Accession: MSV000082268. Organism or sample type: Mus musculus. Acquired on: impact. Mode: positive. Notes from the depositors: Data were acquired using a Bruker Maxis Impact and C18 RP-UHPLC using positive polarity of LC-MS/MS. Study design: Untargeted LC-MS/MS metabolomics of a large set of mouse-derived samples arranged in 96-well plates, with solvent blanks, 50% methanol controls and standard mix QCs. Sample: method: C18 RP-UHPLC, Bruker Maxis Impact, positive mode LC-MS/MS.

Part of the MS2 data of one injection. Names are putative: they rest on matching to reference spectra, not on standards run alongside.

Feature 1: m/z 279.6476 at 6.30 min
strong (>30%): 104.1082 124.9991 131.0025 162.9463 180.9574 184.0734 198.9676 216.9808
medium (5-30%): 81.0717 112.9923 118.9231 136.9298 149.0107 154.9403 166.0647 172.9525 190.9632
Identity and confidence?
No confident match or formula.

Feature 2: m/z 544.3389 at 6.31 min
strong (>30%): 184.0731 [C5H15NO4P+]
medium (5-30%): 104.1073 [C5H14NO+] 124.9988 [C2H6O4P+] 185.0774 544.3397 [precursor]
weak (<5%): 86.0976 258.1112 [C8H21NO6P+] 483.2473 526.3274
Which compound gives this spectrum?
lysophosphatidylcholine; LPC 20:4; C28H50NO7P; [M+H]+.

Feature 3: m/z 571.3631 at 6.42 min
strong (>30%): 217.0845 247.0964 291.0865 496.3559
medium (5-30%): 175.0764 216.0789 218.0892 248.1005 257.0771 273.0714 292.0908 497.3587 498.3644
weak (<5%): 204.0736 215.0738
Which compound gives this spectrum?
No confident match or formula.

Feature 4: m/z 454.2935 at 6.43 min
strong (>30%): 313.2741 [C19H37O3+]
medium (5-30%): 155.0100 [C3H8O5P+] 175.0755 [C11H11O2+] 282.2791 [C18H36NO+] 314.2772
weak (<5%): 98.9836 173.0216 239.2353 283.2839 315.2787
What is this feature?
LPE 16:0, C21H44NO7P, [M+H]+; lysophosphatidylethanolamine by its class-specific fragments. Branching and the place of the chain on the backbone are not determined.

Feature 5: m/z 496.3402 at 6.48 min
strong (>30%): 184.0732 [C5H15NO4P+]
medium (5-30%): 104.1074 [C5H14NO+] 124.9995 [C2H6O4P+] 185.0762 313.2740 [C19H37O3+] 496.3398 [precursor]
weak (<5%): 86.0969 [C5H12N+] 258.1097 478.3289
Which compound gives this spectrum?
LPC 16:0, C24H50NO7P, [M+H]+; lysophosphatidylcholine by its class-specific fragments.

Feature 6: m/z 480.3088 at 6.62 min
strong (>30%): 339.2892 [C21H39O3+]
medium (5-30%): 308.2958 [C20H38NO+] 340.2928
weak (<5%): 83.0872 95.0878 98.9844 109.1024 121.1005 135.1170 155.0082 173.0206 216.0642 265.2549 309.2987 341.2991
Identity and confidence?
LPE 18:1, C23H46NO7P, [M+H]+; lysophosphatidylethanolamine by its class-specific fragments.

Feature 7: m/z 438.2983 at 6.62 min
strong (>30%): 266.2846 [C18H36N+]
medium (5-30%): 155.0092 267.2884 284.2934 [C18H38NO+] 364.2630 420.2861 [C21H43NO5P+] 438.2977 [precursor]
weak (<5%): 84.0826 285.2993
What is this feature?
Lipid LPE O-16:1 (C21H44NO6P, [M+H]+), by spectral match. Belongs to ether lysophosphatidylethanolamine.

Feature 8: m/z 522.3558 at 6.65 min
strong (>30%): 184.0733 [C5H15NO4P+]
medium (5-30%): 104.1076 [C5H14NO+] 124.9998 [C2H6O4P+] 185.0762 522.3561 [precursor]
weak (<5%): 86.0968 258.1093 339.2906 504.3452 [C26H51NO6P+]
Which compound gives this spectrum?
lysophosphatidylcholine; LPC 18:1; C26H52NO7P; [M+H]+.

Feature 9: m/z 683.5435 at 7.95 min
strong (>30%): 353.2662 [C19H38NaO4+]
medium (5-30%): 350.2579 350.7590 354.2700
weak (<5%): 231.1438 355.2720
Annotation?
The ion is C38H76NaO8+. Estimated probability 0.99.

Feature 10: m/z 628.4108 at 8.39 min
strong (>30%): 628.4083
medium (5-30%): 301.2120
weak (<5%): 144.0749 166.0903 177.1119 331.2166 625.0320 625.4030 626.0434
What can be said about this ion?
Unassigned.

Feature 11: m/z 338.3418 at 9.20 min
strong (>30%): 83.0866 95.0864 [C7H11+] 97.1017 [C7H13+] 100.0763 [C5H10NO+] 107.0856 [C8H11+] 109.1015 [C8H13+] 111.0801 [C7H11O+] 111.1172 [C8H15+] 114.0917 [C6H12NO+] 121.1013 [C9H13+] 125.0960 [C8H13O+] 128.1072 [C7H14NO+] 135.1163 [C10H15+] 139.1113 [C9H15O+] 149.1321 [C11H17+] 163.1472 [C12H19+] 303.3047 [C22H39+] 321.3138 [C22H41O+] 338.3424 [precursor]
medium (5-30%): 93.0709 [C7H9+] 97.0653 [C6H9O+] 142.1227 [C8H16NO+]
Best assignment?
Lipid FA 22:1 amide (C22H43NO, [M+H]+), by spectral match. Class: fatty acid amide.

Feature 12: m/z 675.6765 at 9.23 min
strong (>30%): 338.3420 [C22H44NO+]
medium (5-30%): 111.1169 [C8H15+] 135.1170 [C10H15+] 149.1316 [C11H17+] 303.3046 [C22H39+] 321.3156 [C22H41O+] 322.3195 339.3453
weak (<5%): 97.1009 109.1027 114.0915 [C6H12NO+] 128.1061 [C7H14NO+] 142.1225 156.1379 170.1537 [C10H20NO+] 184.1692 [C11H22NO+] 212.2019 226.2135 240.2332 [C15H30NO+] 254.2480 268.2654 304.3076
What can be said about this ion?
The ion is C44H87N2O2+. Class: Fatty Acyls. Estimated probability 1.00.

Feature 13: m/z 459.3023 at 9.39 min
strong (>30%): 235.0519 [C12H12O3P+] 291.1144 [C16H20O3P+] 347.1755 [C20H28O3P+]
medium (5-30%): 159.0165 236.0552 292.1180 348.1786 403.2425
weak (<5%): 147.1157 404.2437 457.3498 459.2991 [precursor]
What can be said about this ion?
Likely formula C28H43O3P ([M+H]+, ion C28H44O3P+). Class: Benzene and substituted derivatives. Estimated probability 0.91.
Ranked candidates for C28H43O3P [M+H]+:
- bis(2,4-ditert-butylphenyl) hydrogen phosphite, CC(C)(C)c1ccc(OP(O)Oc2ccc(C(C)(C)C)cc2C(C)(C)C)c(C(C)(C)C)c1 (0.49)
- bis(3,5-ditert-butylphenyl) hydrogen phosphite, CC(C)(C)c1cc(OP(O)Oc2cc(C(C)(C)C)cc(C(C)(C)C)c2)cc(C(C)(C)C)c1 (0.03)
- bis(3,4-ditert-butylphenyl) hydrogen phosphite, CC(C)(C)c1ccc(OP(O)Oc2ccc(C(C)(C)C)c(C(C)(C)C)c2)cc1C(C)(C)C (0.03)
- none of these (0.45)
